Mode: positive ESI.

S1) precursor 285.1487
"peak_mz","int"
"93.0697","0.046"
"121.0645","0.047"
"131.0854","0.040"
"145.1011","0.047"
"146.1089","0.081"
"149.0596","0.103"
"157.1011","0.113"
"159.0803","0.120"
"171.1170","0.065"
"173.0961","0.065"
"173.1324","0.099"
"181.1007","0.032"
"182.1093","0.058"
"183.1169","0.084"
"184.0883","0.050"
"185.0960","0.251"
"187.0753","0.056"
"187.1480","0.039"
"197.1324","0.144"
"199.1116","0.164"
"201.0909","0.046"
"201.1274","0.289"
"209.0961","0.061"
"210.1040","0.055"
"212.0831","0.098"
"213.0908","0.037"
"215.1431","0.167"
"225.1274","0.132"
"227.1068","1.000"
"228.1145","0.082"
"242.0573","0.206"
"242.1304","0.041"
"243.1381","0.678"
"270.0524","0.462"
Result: Ion formula C18H21O3+; adduct and structure open. Elutes at 10.1 min.
Assigned peaks: 93.0697: C7H9+; 121.0645: C8H9O+; 131.0854: C10H11+; 145.1011: C11H13+; 149.0596: C9H9O2+; 157.1011: C12H13+; 159.0803: C11H11O+; 171.1170: C13H15+; 173.0961: C12H13O+; 173.1324: C13H17+; 183.1169: C14H15+; 185.0960: C13H13O+; 187.0753: C12H11O2+; 197.1324: C15H17+; 199.1116: C14H15O+; 201.0909: C13H13O2+; 201.1274: C14H17O+; 209.0961: C15H13O+; 215.1431: C15H19O+; 225.1274: C16H17O+; 227.1068: C15H15O2+

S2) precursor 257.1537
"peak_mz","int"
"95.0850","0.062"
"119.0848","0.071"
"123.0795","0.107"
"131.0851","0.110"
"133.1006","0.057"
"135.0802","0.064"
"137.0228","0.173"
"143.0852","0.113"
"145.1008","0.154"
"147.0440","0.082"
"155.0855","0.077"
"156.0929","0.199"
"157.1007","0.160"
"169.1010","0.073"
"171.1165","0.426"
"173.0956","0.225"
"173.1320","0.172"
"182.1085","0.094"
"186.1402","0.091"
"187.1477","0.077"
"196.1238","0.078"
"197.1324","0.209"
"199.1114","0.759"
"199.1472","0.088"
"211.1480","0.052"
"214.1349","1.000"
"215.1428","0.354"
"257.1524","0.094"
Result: Ion formula C17H21O2+; adduct and structure open. Elutes at 10.1 min.
Assigned peaks: 95.0850: C7H11+; 119.0848: C9H11+; 123.0795: C8H11O+; 131.0851: C10H11+; 133.1006: C10H13+; 135.0802: C9H11O+; 143.0852: C11H11+; 145.1008: C11H13+; 147.0440: C9H7O2+; 155.0855: C12H11+; 156.0929: C12H12+•; 157.1007: C12H13+; 169.1010: C13H13+; 171.1165: C13H15+; 173.0956: C12H13O+; 173.1320: C13H17+; 187.1477: C14H19+; 197.1324: C15H17+; 199.1114: C14H15O+; 199.1472: C15H19+; 211.1480: C16H19+; 214.1349: C15H18O+•; 215.1428: C15H19O+; 257.1524: C17H21O2+ precursor

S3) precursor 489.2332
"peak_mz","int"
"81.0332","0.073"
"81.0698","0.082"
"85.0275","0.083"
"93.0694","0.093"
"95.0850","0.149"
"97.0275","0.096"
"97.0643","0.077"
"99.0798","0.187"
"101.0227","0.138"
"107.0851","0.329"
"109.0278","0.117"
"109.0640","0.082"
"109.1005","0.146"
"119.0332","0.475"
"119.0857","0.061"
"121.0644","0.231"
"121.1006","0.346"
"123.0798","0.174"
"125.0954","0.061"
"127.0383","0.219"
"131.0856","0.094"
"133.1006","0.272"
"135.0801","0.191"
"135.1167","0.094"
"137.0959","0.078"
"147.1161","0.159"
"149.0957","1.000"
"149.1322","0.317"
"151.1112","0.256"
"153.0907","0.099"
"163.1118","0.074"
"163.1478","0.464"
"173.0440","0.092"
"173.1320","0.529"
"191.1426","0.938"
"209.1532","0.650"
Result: Ion formula C23H37O11+; adduct and structure open. Elutes at 10.1 min.
Assigned peaks: 81.0332: C5H5O+; 81.0698: C6H9+; 85.0275: C4H5O2+; 93.0694: C7H9+; 95.0850: C7H11+; 97.0275: C5H5O2+; 97.0643: C6H9O+; 99.0798: C6H11O+; 101.0227: C4H5O3+; 107.0851: C8H11+; 109.0278: C6H5O2+; 109.0640: C7H9O+; 109.1005: C8H13+; 119.0332: C4H7O4+; 119.0857: C9H11+; 121.0644: C8H9O+; 121.1006: C9H13+; 123.0798: C8H11O+; 125.0954: C8H13O+; 127.0383: C6H7O3+; 131.0856: C10H11+; 133.1006: C10H13+; 135.0801: C9H11O+; 135.1167: C10H15+; 137.0959: C9H13O+; 147.1161: C11H15+; 149.0957: C10H13O+; 149.1322: C11H17+; 151.1112: C10H15O+; 153.0907: C9H13O2+; 163.1118: C11H15O+; 163.1478: C12H19+; 173.0440: C7H9O5+; 173.1320: C13H17+; 191.1426: C13H19O+; 209.1532: C13H21O2+

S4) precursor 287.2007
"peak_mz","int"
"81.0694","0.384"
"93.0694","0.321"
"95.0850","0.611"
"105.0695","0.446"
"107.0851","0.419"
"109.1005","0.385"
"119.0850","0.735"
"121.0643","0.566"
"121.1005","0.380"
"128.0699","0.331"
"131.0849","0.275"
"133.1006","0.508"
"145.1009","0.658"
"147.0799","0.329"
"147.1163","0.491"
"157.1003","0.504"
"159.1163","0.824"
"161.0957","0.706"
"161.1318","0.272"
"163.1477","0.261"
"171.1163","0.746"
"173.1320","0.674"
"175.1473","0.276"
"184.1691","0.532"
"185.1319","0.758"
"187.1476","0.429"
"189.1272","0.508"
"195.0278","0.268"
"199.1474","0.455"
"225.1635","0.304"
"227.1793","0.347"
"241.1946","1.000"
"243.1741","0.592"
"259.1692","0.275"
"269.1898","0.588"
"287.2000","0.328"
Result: Ion formula C19H27O2+; adduct and structure open. Elutes at 10.1 min.
Assigned peaks: 81.0694: C6H9+; 93.0694: C7H9+; 95.0850: C7H11+; 105.0695: C8H9+; 107.0851: C8H11+; 109.1005: C8H13+; 119.0850: C9H11+; 121.0643: C8H9O+; 121.1005: C9H13+; 131.0849: C10H11+; 133.1006: C10H13+; 145.1009: C11H13+; 147.0799: C10H11O+; 147.1163: C11H15+; 157.1003: C12H13+; 159.1163: C12H15+; 161.0957: C11H13O+; 161.1318: C12H17+; 163.1477: C12H19+; 171.1163: C13H15+; 173.1320: C13H17+; 175.1473: C13H19+; 185.1319: C14H17+; 187.1476: C14H19+; 189.1272: C13H17O+; 199.1474: C15H19+; 225.1635: C17H21+; 227.1793: C17H23+; 241.1946: C18H25+; 243.1741: C17H23O+; 259.1692: C17H23O2+; 269.1898: C19H25O+; 287.2000: C19H27O2+ precursor

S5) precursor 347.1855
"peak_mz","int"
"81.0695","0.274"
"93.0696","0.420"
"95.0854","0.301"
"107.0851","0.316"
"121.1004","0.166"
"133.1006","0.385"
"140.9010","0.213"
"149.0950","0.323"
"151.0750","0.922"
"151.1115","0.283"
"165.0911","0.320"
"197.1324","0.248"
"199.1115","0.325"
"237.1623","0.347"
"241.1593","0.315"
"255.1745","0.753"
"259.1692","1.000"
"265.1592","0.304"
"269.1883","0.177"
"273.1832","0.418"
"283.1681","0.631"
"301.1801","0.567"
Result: Ion formula C20H27O5+; adduct and structure open. Likely class: Prenol lipids. Elutes at 10.2 min.
Assigned peaks: 81.0695: C6H9+; 93.0696: C7H9+; 95.0854: C7H11+; 107.0851: C8H11+; 121.1004: C9H13+; 133.1006: C10H13+; 149.0950: C10H13O+; 151.0750: C9H11O2+; 151.1115: C10H15O+; 165.0911: C10H13O2+; 197.1324: C15H17+; 199.1115: C14H15O+; 237.1623: C18H21+; 259.1692: C17H23O2+; 269.1883: C19H25O+; 273.1832: C18H25O2+; 283.1681: C19H23O2+

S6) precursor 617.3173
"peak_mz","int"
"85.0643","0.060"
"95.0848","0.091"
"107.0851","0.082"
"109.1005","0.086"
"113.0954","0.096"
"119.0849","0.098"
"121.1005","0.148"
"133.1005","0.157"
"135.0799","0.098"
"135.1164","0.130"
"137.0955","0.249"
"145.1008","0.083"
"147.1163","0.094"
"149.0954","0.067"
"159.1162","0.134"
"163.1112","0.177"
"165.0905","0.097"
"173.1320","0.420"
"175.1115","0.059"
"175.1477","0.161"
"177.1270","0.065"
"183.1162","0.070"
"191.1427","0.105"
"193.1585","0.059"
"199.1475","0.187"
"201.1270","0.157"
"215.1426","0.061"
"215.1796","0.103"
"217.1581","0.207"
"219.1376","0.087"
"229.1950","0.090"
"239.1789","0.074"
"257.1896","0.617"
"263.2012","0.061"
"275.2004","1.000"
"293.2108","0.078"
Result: Ion formula C30H49O13+; adduct and structure open. Elutes at 10.2 min.
Assigned peaks: 85.0643: C5H9O+; 95.0848: C7H11+; 107.0851: C8H11+; 109.1005: C8H13+; 113.0954: C7H13O+; 119.0849: C9H11+; 121.1005: C9H13+; 133.1005: C10H13+; 135.0799: C9H11O+; 135.1164: C10H15+; 137.0955: C9H13O+; 145.1008: C11H13+; 147.1163: C11H15+; 149.0954: C10H13O+; 159.1162: C12H15+; 163.1112: C11H15O+; 165.0905: C10H13O2+; 173.1320: C13H17+; 175.1115: C12H15O+; 175.1477: C13H19+; 177.1270: C12H17O+; 183.1162: C14H15+; 191.1427: C13H19O+; 193.1585: C13H21O+; 199.1475: C15H19+; 201.1270: C14H17O+; 215.1426: C15H19O+; 215.1796: C16H23+; 217.1581: C15H21O+; 219.1376: C14H19O2+; 229.1950: C17H25+; 239.1789: C18H23+; 257.1896: C18H25O+; 275.2004: C18H27O2+; 293.2108: C18H29O3+

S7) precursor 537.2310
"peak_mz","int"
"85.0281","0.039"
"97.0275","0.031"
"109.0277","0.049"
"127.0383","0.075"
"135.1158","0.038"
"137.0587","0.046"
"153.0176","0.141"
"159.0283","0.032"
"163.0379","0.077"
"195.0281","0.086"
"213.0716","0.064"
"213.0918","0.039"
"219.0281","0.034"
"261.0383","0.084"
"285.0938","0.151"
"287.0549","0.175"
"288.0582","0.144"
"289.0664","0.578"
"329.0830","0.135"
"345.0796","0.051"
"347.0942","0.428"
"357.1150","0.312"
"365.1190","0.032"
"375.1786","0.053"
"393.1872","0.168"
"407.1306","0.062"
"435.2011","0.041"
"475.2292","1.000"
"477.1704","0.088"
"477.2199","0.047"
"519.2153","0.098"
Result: Likely formula C25H38O11 ([M+Na]+, ion C25H38NaO11+). Elutes at 10.2 min.
Ranked candidates for C25H38O11 [M+Na]+: 9% CC1=CC(=O)CC(C)(C)C1C=CC(C)OC1OC(COC(=O)CC(C)(O)CC(=O)O)C(O)C(O)C1O (in silico); 4% CC1=CC(=O)CC(C)(C)C1C=CC(C)OC1OC(CO)C(O)C(OC(=O)CC(C)(O)CC(=O)O)C1O (in silico); 87% other
Assigned peaks: 109.0277: C6H5O2+; 127.0383: C6H7O3+; 137.0587: C8H9O2+; 153.0176: C7H5O4+; 163.0379: C9H7O3+; 195.0281: C9H7O5+; 213.0716: C8H14NaO5+; 261.0383: C13H9O6+; 285.0938: C11H18NaO7+; 287.0549: C15H11O6+; 289.0664: C13H14NaO6+; 329.0830: C12H18NaO9+; 345.0796: C14H17O10+; 347.0942: C12H20NaO10+; 357.1150: C14H22NaO9+; 375.1786: C21H27O6+; 393.1872: C19H30NaO7+; 407.1306: C18H24NaO9+; 475.2292: C24H36NaO8+; 477.1704: C22H30NaO10+

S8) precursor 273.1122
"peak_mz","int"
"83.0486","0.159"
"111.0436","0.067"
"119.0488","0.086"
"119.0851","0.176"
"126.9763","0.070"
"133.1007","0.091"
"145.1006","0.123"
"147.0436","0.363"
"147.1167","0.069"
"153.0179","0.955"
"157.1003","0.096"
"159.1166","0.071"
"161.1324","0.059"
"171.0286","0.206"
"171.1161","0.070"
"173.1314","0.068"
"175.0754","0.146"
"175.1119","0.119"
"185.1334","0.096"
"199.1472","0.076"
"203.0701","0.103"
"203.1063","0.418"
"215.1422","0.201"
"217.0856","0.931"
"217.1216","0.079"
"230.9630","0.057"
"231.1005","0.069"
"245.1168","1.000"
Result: Ion formula C16H17O4+; adduct and structure open. Elutes at 10.4 min.
Assigned peaks: 83.0486: C5H7O+; 111.0436: C6H7O2+; 119.0488: C8H7O+; 119.0851: C9H11+; 133.1007: C10H13+; 145.1006: C11H13+; 147.0436: C9H7O2+; 153.0179: C7H5O4+; 157.1003: C12H13+; 159.1166: C12H15+; 171.1161: C13H15+; 173.1314: C13H17+; 175.0754: C11H11O2+; 175.1119: C12H15O+; 203.0701: C12H11O3+; 203.1063: C13H15O2+; 217.0856: C13H13O3+; 217.1216: C14H17O2+; 231.1005: C14H15O3+; 245.1168: C15H17O3+

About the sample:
Organism or sample type: Sorghum bicolor
Instrument: Orbitrap Fusion
Study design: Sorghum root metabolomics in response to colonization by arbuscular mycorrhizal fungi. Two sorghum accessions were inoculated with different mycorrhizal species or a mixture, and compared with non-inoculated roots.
Sample: method: HSS T3 reversed-phase LC, positive ESI, Orbitrap Fusion; material: root; strain: accession PI29
Project: Sorghum Root Metabolomics
Tags: Sorghum, root, plant
